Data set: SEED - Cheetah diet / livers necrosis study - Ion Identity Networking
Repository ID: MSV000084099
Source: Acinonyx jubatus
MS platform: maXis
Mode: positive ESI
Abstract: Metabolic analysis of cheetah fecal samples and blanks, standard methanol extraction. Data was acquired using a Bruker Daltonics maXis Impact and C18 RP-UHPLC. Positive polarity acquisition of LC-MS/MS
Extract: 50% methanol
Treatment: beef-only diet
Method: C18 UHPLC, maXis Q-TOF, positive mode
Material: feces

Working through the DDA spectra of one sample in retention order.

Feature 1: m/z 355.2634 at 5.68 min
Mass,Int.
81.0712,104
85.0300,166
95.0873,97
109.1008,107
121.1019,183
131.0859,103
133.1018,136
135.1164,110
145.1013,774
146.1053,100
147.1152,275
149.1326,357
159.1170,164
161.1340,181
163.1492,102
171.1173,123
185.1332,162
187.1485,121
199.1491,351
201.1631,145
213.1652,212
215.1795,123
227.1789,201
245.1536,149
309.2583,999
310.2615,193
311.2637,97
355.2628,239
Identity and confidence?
Ion formula C24H35O2+; adduct and structure open. Likely class: Steroids and steroid derivatives. May be an in-source fragment. (p = 1.00).
Peaks: m/z 109.1008 C8H13+ | m/z 121.1019 C9H13+ | m/z 131.0859 C10H11+ | m/z 133.1018 C10H13+ | m/z 135.1164 C10H15+ | m/z 145.1013 C11H13+ | m/z 149.1326 C11H17+ | m/z 159.1170 C12H15+ | m/z 163.1492 C12H19+ | m/z 171.1173 C13H15+ | m/z 185.1332 C14H17+ | m/z 187.1485 C14H19+ | m/z 199.1491 C15H19+ | m/z 215.1795 C16H23+ | m/z 227.1789 C17H23+ | m/z 245.1536 C16H21O2+ | m/z 309.2583 C23H33+ loss of CH2O2 | m/z 355.2628 C24H35O2+ precursor

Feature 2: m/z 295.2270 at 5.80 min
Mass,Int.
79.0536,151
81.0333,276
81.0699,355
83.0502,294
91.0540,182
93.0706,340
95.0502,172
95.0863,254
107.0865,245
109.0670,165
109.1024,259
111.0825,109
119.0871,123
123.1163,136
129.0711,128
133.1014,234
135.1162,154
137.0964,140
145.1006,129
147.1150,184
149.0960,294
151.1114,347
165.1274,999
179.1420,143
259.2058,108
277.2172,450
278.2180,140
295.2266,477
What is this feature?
Ion formula C18H31O3+; adduct and structure open. (p = 1.00).
Peaks: m/z 79.0536 C6H7+ | m/z 81.0333 C5H5O+ | m/z 81.0699 C6H9+ | m/z 83.0502 C5H7O+ | m/z 91.0540 C7H7+ | m/z 93.0706 C7H9+ | m/z 95.0502 C6H7O+ | m/z 95.0863 C7H11+ | m/z 107.0865 C8H11+ | m/z 123.1163 C9H15+ | m/z 133.1014 C10H13+ | m/z 135.1162 C10H15+ | m/z 137.0964 C9H13O+ | m/z 145.1006 C11H13+ | m/z 149.0960 C10H13O+ | m/z 151.1114 C10H15O+ | m/z 165.1274 C11H17O+ | m/z 259.2058 C18H27O+ loss of 2 H2O | m/z 277.2172 C18H29O2+ loss of H2O | m/z 295.2266 C18H31O3+ precursor

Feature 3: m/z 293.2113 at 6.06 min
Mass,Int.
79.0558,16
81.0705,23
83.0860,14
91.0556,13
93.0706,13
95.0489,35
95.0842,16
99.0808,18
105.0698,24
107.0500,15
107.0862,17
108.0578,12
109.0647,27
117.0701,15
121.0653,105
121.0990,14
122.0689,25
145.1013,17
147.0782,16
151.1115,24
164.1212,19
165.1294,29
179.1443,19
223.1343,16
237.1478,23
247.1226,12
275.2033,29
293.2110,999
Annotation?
Ion formula C18H29O3+; adduct and structure open. (p = 0.99).
Peaks: m/z 81.0705 C6H9+ | m/z 83.0860 C6H11+ | m/z 93.0706 C7H9+ | m/z 95.0489 C6H7O+ | m/z 99.0808 C6H11O+ | m/z 105.0698 C8H9+ | m/z 107.0500 C7H7O+ | m/z 107.0862 C8H11+ | m/z 108.0578 C7H8O+• | m/z 109.0647 C7H9O+ | m/z 117.0701 C9H9+ | m/z 121.0653 C8H9O+ | m/z 145.1013 C11H13+ | m/z 151.1115 C10H15O+ | m/z 179.1443 C12H19O+ | m/z 293.2110 C18H29O3+ precursor
